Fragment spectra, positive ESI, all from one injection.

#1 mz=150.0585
- Main peaks (> 10 %): 56.0499 [C3H6N+ loss of C2H6O2S] / 61.0110 [C2H5S+ loss of C3H7NO2] / 87.0264 [C4H7S+ loss of CH5NO2] / 102.0552 [C4H8NO2+ loss of CH4S] / 104.0530 [C4H10NS+ loss of CH2O2] / 133.0320 [C5H9O2S+ loss of NH3]
- Other peaks (≤ 10 %): 74.0238 [C2H4NO2+ loss of C3H8S] / 74.0602 [C3H8NO+ loss of C2H4OS] / 84.0445 [C4H6NO+ loss of CH6OS] / 150.0584 [C5H12NO2S+ precursor]
Interpretation: Level 2: Methionine | C5H11NO2S | [M+H]+ | CSCCC(N)C(=O)O. Compound class: Organic acids and derivatives > Carboxylic acids and derivatives. Retention 21 s.

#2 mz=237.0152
- Main peaks (> 10 %): 61.0110 [C2H5S+] / 84.0809 / 86.0060 [C3H4NS+] / 120.1020 / 152.0166 [C7H6NOS+ loss of C3H3NS] / 177.0120 [C8H5N2OS+ loss of C2H4S] / 237.0157 [C10H9N2OS2+ precursor]
- Other peaks (≤ 10 %): 178.9458 / 195.0366 / 205.0213
Interpretation: Ion C10H9N2OS2+, likely [M+H]+ of C10H8N2OS2; structure open. Estimated probability 0.94. Retention 22 s.
Possible structures for C10H8N2OS2 [M+H]+ (probability): 45% 2-(4,5-dihydro-1,3-thiazol-2-yl)-1,3-benzothiazol-6-ol, Oc1ccc2nc(C3=NCCS3)sc2c1; 6% 2-(4,5-dihydro-1,3-thiazol-2-yl)-1,2-benzothiazol-3-one, O=c1c2ccccc2sn1C1=NCCS1; 5% 2-(4,5-dihydro-1,3-thiazol-2-yl)-1,3-benzothiazol-4-ol, Oc1cccc2sc(C3=NCCS3)nc12; 44% other

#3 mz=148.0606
- Main peaks (> 10 %): 84.0445 [C4H6NO+ loss of CH2O2 + H2O] / 102.0551 [C4H8NO2+ loss of CH2O2] / 130.0501 [C5H8NO3+ loss of H2O]
- Other peaks (≤ 10 %): 56.0499 [C3H6N+ loss of C2H4O4] / 148.0605 [C5H10NO4+ precursor]
Interpretation: [M+H]+, C5H9NO4, NC(CCC(=O)O)C(=O)O, glutamic acid [level 2]. Belongs to Organic acids and derivatives > Carboxylic acids and derivatives. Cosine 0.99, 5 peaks. Retention 22 s.

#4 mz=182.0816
- Main peaks (> 10 %): 91.0543 [C7H7+ loss of C2H5NO3] / 119.0493 [C8H7O+ loss of CH5NO2] / 123.0441 [C7H7O2+ loss of C2H5NO] / 136.0759 [C8H10NO+ loss of CH2O2] / 147.0442 [C9H7O2+ loss of H2O + NH3] / 165.0548 [C9H9O3+ loss of NH3]
- Other peaks (≤ 10 %): 95.0492 [C6H7O+ loss of C3H5NO2] / 182.0807 [C9H12NO3+ precursor]
Interpretation: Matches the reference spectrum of Tyrosine. Formula C9H11NO3, ion [M+H]+, structure c1cc(O)ccc1CC(N)C(=O)O. Compound class: Carboxylic acids and derivatives. Retention 22 s.

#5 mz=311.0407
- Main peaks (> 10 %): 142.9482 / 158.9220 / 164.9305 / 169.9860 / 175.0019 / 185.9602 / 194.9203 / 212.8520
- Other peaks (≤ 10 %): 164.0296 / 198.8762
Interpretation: Unknown. Retention 22 s.

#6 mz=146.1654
- Main peaks (> 10 %): 72.0809 [C4H10N+ (piece *CCCCN)] / 87.0442 / 112.1122
- Other peaks (≤ 10 %): 58.0655 [C3H8N+ loss of C4H12N2] / 60.0811 / 75.0918 [C3H11N2+ loss of C4H9N] / 84.0809 / 129.1388 [C7H17N2+ loss of NH3] / 146.1653 [C7H20N3+ precursor]
Interpretation: [M+H]+ of spermidine (C7H19N3); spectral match. NCCCCNCCCN. (Organic nitrogen compounds > Organonitrogen compounds). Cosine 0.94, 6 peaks. Retention 20 s.

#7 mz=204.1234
- Main peaks (> 10 %): 60.0811 [C3H10N+] / 85.0285 [C4H5O2+] / 204.1233 [C9H18NO4+ precursor]
- Other peaks (≤ 10 %): 145.0497 [C6H9O4+ loss of C3H9N]
Interpretation: The ion is C9H18NO4+. Class: Carboxylic acids and derivatives. Estimated probability 1.00. Retention 21 s.

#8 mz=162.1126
- Main peaks (> 10 %): 60.0811 [C3H10N+] / 85.0285 [C4H5O2+ loss of C3H11NO] / 102.0915 [C5H12NO+ loss of C2H4O2] / 103.0391 [C4H7O3+ loss of C3H9N] / 162.1126 [C7H16NO3+ precursor]
- Other peaks (≤ 10 %): 57.0339 [C3H5O+] / 84.0445 [C4H6NO+ loss of C3H10O2] / 116.0708 [C5H10NO2+ loss of C2H6O] / 130.0500
Interpretation: The ion is C7H16NO3+. Class: Organonitrogen compounds. Estimated probability 1.00. Retention 16 s.

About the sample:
Sample origin: Mus musculus
Mass spectrometer: Q Exactive
Study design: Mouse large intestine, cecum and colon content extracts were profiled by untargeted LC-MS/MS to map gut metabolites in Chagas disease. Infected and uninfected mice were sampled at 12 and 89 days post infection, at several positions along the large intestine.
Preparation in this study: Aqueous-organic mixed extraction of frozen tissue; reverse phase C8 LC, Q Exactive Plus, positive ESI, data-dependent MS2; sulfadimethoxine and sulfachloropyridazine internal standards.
Setting: 2.5 cm from anus
Treatment: Trypanosoma cruzi infection
Material: large intestine tissue
Health: Chagas disease
Method: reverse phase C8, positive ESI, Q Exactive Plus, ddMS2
Time: 12 days post infection
Dataset: Mice GIMap Large-Intestine Positive
